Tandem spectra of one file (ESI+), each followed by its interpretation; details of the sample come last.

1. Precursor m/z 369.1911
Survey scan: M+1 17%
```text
369.1906;5 [precursor],
207.1381;37 [C13H19O2+],
207.0654;14 [C11H11O4+],
189.1275;34 [C13H17O+],
175.0394;6 [C10H7O3+],
171.1172;8 [C13H15+],
163.1121;7 [C11H15O+],
151.0755;100 [C9H11O2+],
147.0805;13 [C10H11O+],
145.0498;4 [C6H9O4+],
131.0857;12 [C10H11+],
127.0391;6 [C6H7O3+],
123.0806;4 [C8H11O+],
109.0649;13 [C7H9O+],
97.0284;6 [C5H5O2+],
85.0285;19 [C4H5O2+],
69.0336;9 [C4H5O+]
```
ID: The ion is C19H29O7+. (p = 0.95). Elutes at 3.9 min. Energy setting: 30.

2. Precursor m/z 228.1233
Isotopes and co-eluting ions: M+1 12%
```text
228.1233;74 [precursor],
146.0449;39 [C5H8NO4+ loss of C6H10],
128.0343;100 [C5H6NO3+],
100.0394;10 [C4H6NO2+],
83.0856;11 [C6H11+]
```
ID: The ion is C11H18NO4+. (p = 1.00). Elutes at 3.9 min. Energy setting: 30.

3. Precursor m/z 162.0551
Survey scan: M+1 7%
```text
162.0550;71 [precursor],
144.0445;13 [C9H6NO+ loss of H2O],
118.0652;100 [C8H8N+ loss of CO2]
```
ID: [M+H]+, C9H7NO2, O=C(O)c1c[nH]c2ccccc12, Indole-3-carboxylic acid [level 2]. (Organoheterocyclic compounds / Indoles and derivatives). Elutes at 3.9 min. Energy setting: 30.

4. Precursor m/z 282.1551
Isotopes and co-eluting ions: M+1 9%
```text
207.0654;91,
175.0392;42,
147.0441;11 [C9H7O2+],
124.0397;7,
119.0492;8 [C8H7O+],
106.0290;17,
103.0755;40 [C5H11O2+],
85.0649;100 [C5H9O+]
```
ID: C11H24NO7+; most likely C11H20O7 as [M+NH4]+. No structure assigned. (p = 0.99). Elutes at 3.9 min. Energy setting: 30.

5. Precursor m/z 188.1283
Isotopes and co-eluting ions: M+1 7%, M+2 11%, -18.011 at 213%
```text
170.1176;100 [C9H16NO2+ loss of H2O],
153.0912;18 [C9H13O2+ loss of H2O + NH3],
152.1076;5 [C9H14NO+ loss of 2 H2O],
142.1592;16,
142.1227;26 [C8H16NO+ loss of CH2O2],
142.0322;4,
135.0805;18 [C9H11O+ loss of 2 H2O + NH3],
132.1024;6 [C6H14NO2+ loss of C3H4O],
125.0962;27 [C8H13O+ loss of CH5NO2],
124.1123;20 [C8H14N+ loss of CH2O2 + H2O],
107.0855;25 [C8H11+ loss of CH7NO3],
100.1123;6 [C6H14N+ loss of C3H4O3],
97.1013;18 [C7H13+ loss of C2H5NO3],
86.0965;7 [C5H12N+],
83.0856;9 [C6H11+],
79.0543;8 [C6H7+]
```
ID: C9H18NO3+; most likely C9H17NO3 as [M+H]+. No structure assigned. Likely class: Fatty Acyls. (p = 0.97). Elutes at 3.9 min. Energy setting: 30.
Candidates for C9H17NO3 [M+H]+, with the chance of each: 0.35 9-amino-9-oxononanoic acid, NC(=O)CCCCCCCC(=O)O | 0.07 8-amino-7-oxononanoic acid, CC(N)C(=O)CCCCCC(=O)O | 0.05 8-amino-2-methyl-8-oxooctanoic acid, CC(CCCCCC(N)=O)C(=O)O | 0.53 other

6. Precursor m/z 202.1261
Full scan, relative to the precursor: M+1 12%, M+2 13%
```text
202.1262;100 [precursor],
178.9594;4,
156.1380;9 [C9H18NO+ loss of CH2S],
139.0755;2,
138.1279;41 [C9H16N+ loss of CH4OS],
132.9666;3,
121.1014;9 [C9H13+ loss of CH7NOS],
114.9561;5,
96.0810;8 [C6H10N+],
95.0853;4 [C7H11+],
93.0699;17 [C7H9+],
82.0652;6 [C5H8N+],
81.0698;4 [C6H9+],
79.0544;6 [C6H7+],
65.0058;10 [CH5OS+],
58.0654;2 [C3H8N+],
55.0545;2 [C4H7+]
```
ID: [M+H]+ of C10H19NOS: 9-methanesulfinylnonanenitrile, C[S+]([O-])CCCCCCCCC#N, or an isomer much like it. Likely class: Sulfoxides. (p = 0.92). Elutes at 3.9 min. Energy setting: 30.
Candidates for C10H19NOS [M+H]+, with the chance of each: 0.47 9-methanesulfinylnonanenitrile, C[S+]([O-])CCCCCCCCC#N | 0.53 other

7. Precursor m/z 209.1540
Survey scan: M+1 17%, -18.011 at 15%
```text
209.1542;100 [precursor],
191.1434;66 [C13H19O+ loss of H2O],
191.1066;21,
173.1331;21 [C13H17+ loss of 2 H2O],
167.1432;63 [C11H19O+ loss of C2H2O],
163.1117;43 [C11H15O+ loss of C2H6O],
153.0913;58 [C9H13O2+ loss of C4H8],
151.1120;51 [C10H15O+ loss of C3H6O],
149.0964;39 [C10H13O+ loss of C3H8O],
133.1015;30 [C10H13+ loss of C3H8O2],
131.0859;25 [C10H11+ loss of C3H10O2],
125.0962;25 [C8H13O+ loss of C5H8O],
121.1014;26 [C9H13+ loss of C4H8O2],
109.1017;26 [C8H13+],
109.0650;36 [C7H9O+],
107.0857;35 [C8H11+],
99.0443;24 [C5H7O2+],
95.0494;52 [C6H7O+],
93.0704;20 [C7H9+],
83.0857;31 [C6H11+],
83.0491;40 [C5H7O+],
55.0545;26 [C4H7+]
```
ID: The ion is C13H21O2+. (p = 1.00). Elutes at 3.9 min. Energy setting: 30.

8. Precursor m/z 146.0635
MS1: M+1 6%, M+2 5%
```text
146.0628;100 [precursor],
141.8437;9,
129.0367;12 [C6H9OS+ loss of NH3],
101.0421;65 [C5H9S+ loss of CH3NO],
98.0605;47 [C5H8NO+ loss of CH4S],
87.0266;50 [C4H7S+ loss of C2H5NO],
86.0598;9 [C4H8NO+ loss of C2H4S],
83.9999;7,
82.0652;67 [C5H8N+ loss of CH4OS],
75.0264;11 [C3H7S+ loss of C3H5NO],
70.0653;9 [C4H8N+ loss of C2H4OS],
65.0059;34 [CH5OS+ loss of C5H7N],
61.0109;81 [C2H5S+ loss of C4H7NO],
56.0691;8,
55.0546;90 [C4H7+ loss of C2H5NOS]
```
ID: The ion is C6H12NOS+. Likely class: Sulfoxides. (p = 1.00). Elutes at 3.9 min. Energy setting: 30.

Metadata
Organism: Arabidopsis thaliana
MS platform: Thermo Q Exactive HF hybrid Orbitrap
Sample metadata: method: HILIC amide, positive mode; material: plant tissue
Dataset: Arabidopsis Nit1 knockout metabolomics
Repository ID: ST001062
